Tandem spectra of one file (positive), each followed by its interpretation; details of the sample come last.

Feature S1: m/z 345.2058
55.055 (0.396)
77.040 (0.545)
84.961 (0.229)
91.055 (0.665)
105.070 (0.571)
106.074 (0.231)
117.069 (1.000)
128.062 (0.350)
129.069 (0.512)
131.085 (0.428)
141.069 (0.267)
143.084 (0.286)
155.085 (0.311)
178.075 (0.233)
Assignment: The ion is C21H29O4+. Confidence 0.96. Retention time: 366 s.
Assigned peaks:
55.055 = C4H7+
91.055 = C7H7+
105.070 = C8H9+
117.069 = C9H9+
128.062 = C10H8+•
129.069 = C10H9+
131.085 = C10H11+
141.069 = C11H9+
155.085 = C12H11+

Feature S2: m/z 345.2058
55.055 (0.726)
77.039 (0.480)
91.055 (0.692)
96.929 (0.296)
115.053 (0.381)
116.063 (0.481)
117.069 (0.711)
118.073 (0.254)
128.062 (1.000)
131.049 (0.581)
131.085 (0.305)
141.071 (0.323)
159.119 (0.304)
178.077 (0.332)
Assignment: The ion is C21H29O4+. Confidence 0.94. Retention time: 368 s.
Assigned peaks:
55.055 = C4H7+
77.039 = C6H5+
91.055 = C7H7+
115.053 = C9H7+
117.069 = C9H9+
128.062 = C10H8+•
131.049 = C9H7O+
131.085 = C10H11+
141.071 = C11H9+
178.077 = C14H10+•

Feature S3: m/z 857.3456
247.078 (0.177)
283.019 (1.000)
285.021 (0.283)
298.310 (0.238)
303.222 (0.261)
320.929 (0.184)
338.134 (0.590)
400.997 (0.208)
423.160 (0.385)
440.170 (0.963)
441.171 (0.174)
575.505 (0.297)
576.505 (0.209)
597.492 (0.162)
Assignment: Not annotated. Retention time: 369 s.

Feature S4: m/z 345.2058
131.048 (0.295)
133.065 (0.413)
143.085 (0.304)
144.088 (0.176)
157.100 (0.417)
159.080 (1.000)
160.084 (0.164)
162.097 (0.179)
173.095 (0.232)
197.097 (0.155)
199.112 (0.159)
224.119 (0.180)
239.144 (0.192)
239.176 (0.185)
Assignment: The ion is C21H29O4+. Confidence 0.94. Retention time: 369 s.
Chance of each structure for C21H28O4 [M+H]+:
CC12CCC3c4ccc(O)cc4CCC3C1C(CCC(=O)O)CC2O: 0.15
CC12CCC3c4ccc(O)cc4CCC3C1CC(CCC(=O)O)C2O: 0.05
not listed: 0.80
Assigned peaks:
131.048 = C9H7O+
133.065 = C9H9O+
143.085 = C11H11+
159.080 = C11H11O+
199.112 = C14H15O+
224.119 = C16H16O+•

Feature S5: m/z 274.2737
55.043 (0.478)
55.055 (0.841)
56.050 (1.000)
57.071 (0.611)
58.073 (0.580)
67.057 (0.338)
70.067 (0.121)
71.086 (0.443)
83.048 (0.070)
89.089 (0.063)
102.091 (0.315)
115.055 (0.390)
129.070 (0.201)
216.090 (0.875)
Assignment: The ion is C16H36NO2+. Confidence 0.95. Retention time: 374 s.
Assigned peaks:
55.055 = C4H7+
56.050 = C3H6N+
57.071 = C4H9+
71.086 = C5H11+
102.091 = C5H12NO+

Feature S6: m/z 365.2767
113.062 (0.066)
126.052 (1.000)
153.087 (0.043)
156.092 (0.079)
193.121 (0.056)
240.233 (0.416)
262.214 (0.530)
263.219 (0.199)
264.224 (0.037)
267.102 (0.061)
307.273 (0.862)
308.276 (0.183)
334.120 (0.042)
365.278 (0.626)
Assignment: Lauramidopropyl betaine, CCCCCCCCCCCC(=O)NCCC[N+](C)(C)CC(=O)[O-] or a close isomer (C19H38N2O3, [M+Na]+). Confidence 0.91. Retention time: 374 s.
Chance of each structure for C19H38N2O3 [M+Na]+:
Lauramidopropyl betaine, CCCCCCCCCCCC(=O)NCCC[N+](C)(C)CC(=O)[O-]: 0.91
not listed: 0.09
Assigned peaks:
126.052 = C4H9NNaO2+
240.233 = C15H30NO+
262.214 = C15H29NNaO+
307.273 = C17H36N2NaO+ loss of C2H2O2
365.278 = C19H38N2NaO3+ (precursor)

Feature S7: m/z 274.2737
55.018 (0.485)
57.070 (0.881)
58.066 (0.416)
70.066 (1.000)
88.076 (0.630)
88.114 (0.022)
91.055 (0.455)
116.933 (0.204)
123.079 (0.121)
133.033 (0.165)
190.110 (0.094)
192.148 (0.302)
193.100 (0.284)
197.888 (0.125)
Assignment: Ion C16H36NO2+, likely [M+H]+ of C16H35NO2; structure open. Confidence 0.92. Retention time: 378 s.
Chance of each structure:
Lauryldiethanolamine, CCCCCCCCCCCCN(CCO)CCO as [M+H]+: 0.43
Palmitic acid, CCCCCCCCCCCCCCCC(=O)O as [M+NH4]+: 0.08
not listed: 0.49
Assigned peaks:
55.018 = C3H3O+
57.070 = C4H9+
58.066 = C3H8N+
70.066 = C4H8N+
88.076 = C4H10NO+

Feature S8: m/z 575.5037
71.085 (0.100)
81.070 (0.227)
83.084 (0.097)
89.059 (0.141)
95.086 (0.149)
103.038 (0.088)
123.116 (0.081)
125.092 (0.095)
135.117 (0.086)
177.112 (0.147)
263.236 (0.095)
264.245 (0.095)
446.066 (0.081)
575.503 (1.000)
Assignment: The ion is C37H67O4+. Confidence 0.96. Retention time: 378 s.
Assigned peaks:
71.085 = C5H11+
81.070 = C6H9+
95.086 = C7H11+
123.116 = C9H15+
135.117 = C10H15+
263.236 = C18H31O+
575.503 = C37H67O4+ (precursor)

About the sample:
Species: Tolypocladium inflatum
MS platform: 6545 Q-TOF LC/MS
Preparation in this study: Fungal extracts were prefractionated and further separated by HPLC; fractions analysed on an Agilent 6545 Q-TOF LC/MS.
Data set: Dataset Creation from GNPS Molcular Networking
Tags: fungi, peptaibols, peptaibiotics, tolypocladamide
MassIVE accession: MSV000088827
